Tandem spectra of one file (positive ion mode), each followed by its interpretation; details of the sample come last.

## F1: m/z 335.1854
335.1857 100 C19H27O5+ precursor
317.1750 93 C19H25O4+ loss of H2O
317.1368 71
299.1643 65 C19H23O3+ loss of 2 H2O
235.0903 60
271.1693 57 C18H23O2+ loss of CH2O2 + H2O
271.1330 57 C17H19O3+ loss of C2H8O2
243.1382 51 C16H19O2+ loss of C3H8O3
145.1012 50 C11H13+ loss of C8H14O5
171.1168 48 C13H15+ loss of C6H12O5
107.0855 47 C8H11+
289.1435 45 C17H21O4+ loss of C2H6O
133.1012 43 C10H13+
157.1013 43 C12H13+ loss of C7H14O5
275.1233 42
119.0856 40 C9H11+
159.1170 40 C12H15+ loss of C7H12O5
257.1541 38 C17H21O2+ loss of C2H6O3
229.1226 37 C15H17O2+ loss of C4H10O3
299.1282 36
187.1119 36 C13H15O+ loss of C6H12O4
289.1801 35 C18H25O3+ loss of CH2O2
93.0699 35 C7H9+
105.0700 34 C8H9+
121.1012 34 C9H13+
173.0962 33 C12H13O+ loss of C7H14O4
95.0856 32 C7H11+
147.1169 32 C11H15+ loss of C8H12O5
Annotation: Ion formula C19H27O5+; adduct and structure open. Estimated probability 1.00. Elutes at 398 s.

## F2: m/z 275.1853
221.1535 100 C14H21O2+ loss of 3 H2O
193.1585 78 C13H21O+ loss of CH6O4
239.1639 48 C14H23O3+ loss of 2 H2O
113.0959 24 C7H13O+ loss of C7H14O4
85.1012 22 C6H13+ loss of C8H14O5
129.0544 16 C6H9O3+ loss of C8H18O2
95.0854 15 C7H11+ loss of C7H16O5
111.0439 13 C6H7O2+ loss of C8H20O3
161.1324 13 C12H17+ loss of C2H10O5
81.0700 13 C6H9+ loss of C8H18O5
97.0647 13 C6H9O+ loss of C8H18O4
101.0596 11 C5H9O2+ loss of C9H18O3
109.0647 11 C7H9O+ loss of C7H18O4
113.0596 11 C6H9O2+ loss of C8H18O3
137.0596 11 C8H9O2+ loss of C6H18O3
155.1065 11 C9H15O2+ loss of C5H12O3
175.1480 10 C13H19+ loss of CH8O5
203.1429 10 C14H19O+ loss of H8O4
119.0854 9 C9H11+ loss of C5H16O5
109.1011 9 C8H13+ loss of C6H14O5
125.0596 9 C7H9O2+ loss of C7H18O3
123.0803 7 C8H11O+ loss of C6H16O4
127.0752 7 C7H11O2+ loss of C7H16O3
79.0543 6 C6H7+ loss of C8H20O5
133.1010 6 C10H13+ loss of C4H14O5
137.0959 5 C9H13O+ loss of C5H14O4
179.1428 5 C12H19O+ loss of C2H8O4
91.0541 5 C7H7+ loss of C7H20O5
Annotation: Likely formula C14H26O5 ([M+H]+, ion C14H27O5+). Estimated probability 0.99. Elutes at 399 s.

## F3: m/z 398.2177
363.1809 100 C20H27O6+ loss of H2O + NH3
291.1954 85 C18H27O3+ loss of C2H5NO4
345.1708 67 C20H25O5+ loss of 2 H2O + NH3
101.0597 60 C5H9O2+
317.1751 59 C19H25O4+ loss of CH7NO3
381.1923 35
363.1424 35
273.1852 34 C18H25O2+ loss of C2H7NO5
299.1644 31 C19H23O3+ loss of CH9NO4
123.0804 27 C8H11O+
131.0703 25 C6H11O3+
327.1680 23 C16H25NO6+•
335.1475 23
381.1531 22
271.1696 21 C18H23O2+ loss of C2H9NO5
317.1375 20 C18H21O5+ loss of C2H11NO2
255.1746 20 C18H23O+ loss of C2H9NO6
109.0649 16 C7H9O+
335.1857 16 C19H27O5+ loss of CH5NO2
125.0961 16 C8H13O+
217.1221 15 C14H17O2+ loss of C6H15NO5
398.2222 15 C20H32NO7+ precursor
261.1125 15
81.0700 14 C6H9+
149.0959 14 C10H13O+
107.0856 14 C8H11+
303.1592 14 C18H23O4+ loss of C2H9NO3
253.1592 14 C18H21O+ loss of C2H11NO6
Annotation: Ion formula C20H32NO7+; adduct and structure open. Estimated probability 1.00. Elutes at 399 s.

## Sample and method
Source given for the study: environmental samples
Acquired on: Q Exactive
Preparation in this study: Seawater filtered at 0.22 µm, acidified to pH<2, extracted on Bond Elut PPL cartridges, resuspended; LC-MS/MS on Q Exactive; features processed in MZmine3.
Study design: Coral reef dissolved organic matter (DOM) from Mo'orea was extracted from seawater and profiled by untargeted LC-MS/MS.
Material: seawater DOM (PPL extract)
Setting: coral reef, Mo'orea
Method: Q Exactive LC-MS/MS, PPL extract
Dataset: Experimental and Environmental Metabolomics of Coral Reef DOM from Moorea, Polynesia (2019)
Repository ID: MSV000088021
